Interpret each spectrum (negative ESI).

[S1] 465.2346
> 57.0346	74 (C3H5O-)
> 59.0139	994 (C2H3O2-)
> 71.0138	368 (C3H3O2-)
> 85.0294	120 (C4H5O2-)
> 89.0245	435 (C3H5O3-)
> 96.9601	382
> 101.0245	224 (C4H5O3-)
> 113.0247	163 (C5H5O3-)
> 119.0349	153 (C4H7O4-)
> 125.0246	111
> 161.0458	54 (C6H9O5-)
> 167.1074	60
> 179.0562	64 (C6H11O6-)
> 207.1392	139
> 225.1497	55
> 243.1610	67 (C13H23O4-)
> 387.2021	77
> 405.2138	999 (C19H33O9-)
-> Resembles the [M+HCOO]- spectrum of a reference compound (CC(O)C=CC1(O)C(C)C(O)C(OC2OC(CO)C(O)C(O)C2O)CC1(C)C, m/z 451.2185); the precursor differs by +CH2. So [M+HCOO]- of C20H36O9. The formula is firmer than the structure. CE 27.5.

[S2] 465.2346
> 57.0346	41
> 59.0139	999 (C2H3O2-)
> 71.0139	244 (C3H3O2-)
> 85.0296	90 (C4H5O2-)
> 87.0088	34
> 89.0245	252 (C3H5O3-)
> 93.0347	39
> 101.0244	148 (C4H5O3-)
> 113.0244	109 (C5H5O3-)
> 119.0349	122 (C4H7O4-)
> 125.0243	63 (C6H5O3-)
> 125.0973	188
> 155.1078	111
> 161.0466	43 (C6H9O5-)
> 179.0560	71 (C6H11O6-)
> 191.0566	132
> 225.1496	33
> 405.2139	433 (C19H33O9-)
-> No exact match. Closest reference: a known compound, CC(O)C=CC1(O)C(C)C(OC2OC(CO)C(O)C(O)C2O)C(O)CC1(C)C ([M+HCOO]- 451.2185), shifted by +14.0157 (+CH2). That gives C20H36O9 ([M+HCOO]-). The link is tentative. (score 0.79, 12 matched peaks). CE 27.5.

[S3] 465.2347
> 59.0139	999 (C2H3O2-)
> 71.0139	53 (C3H3O2-)
> 89.0245	75 (C3H5O3-)
> 101.0245	20
> 113.0245	22
> 119.0352	42 (C4H7O4-)
> 179.0563	28
> 405.2138	39
-> Composition C21H37O11-; not identified further. Confidence 0.99. CE 27.5.

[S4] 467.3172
> 61.9883	78
> 347.9950	52
> 407.3002	58
> 421.3121	999 (C29H41O2-)
> 431.0085	52
> 467.3168	859 (precursor)
-> Composition C30H43O4-; not identified further. Confidence 0.98. CE 27.5.

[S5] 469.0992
> 55.0190	62 (C3H3O-)
> 59.0139	105 (C2H3O2-)
> 69.0347	999 (C4H5O-)
> 71.0138	83 (C3H3O2-)
> 72.9934	46 (C2HO3-)
> 85.0298	50 (C4H5O2-)
> 87.0090	59 (C3H3O3-)
> 93.0349	144 (C6H5O-)
> 97.0296	308 (C5H5O2-)
> 99.0090	236 (C4H3O3-)
> 121.0297	563 (C7H5O2-)
> 135.0455	478 (C8H7O2-)
> 137.0245	258 (C7H5O3-)
> 141.0196	115 (C6H5O4-)
> 185.0092	294 (C7H5O6-)
> 191.0563	68 (C7H11O6-)
> 192.0598	45
> 469.0997	564 (precursor)
-> Tentative composition C20H21O13-. Confidence 0.72. CE 27.5.

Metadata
Study organism: Prunus persica
MS platform: Q Exactive
Project: Reference metabolome of Prunus persica, several tissues, redundant spectra removed
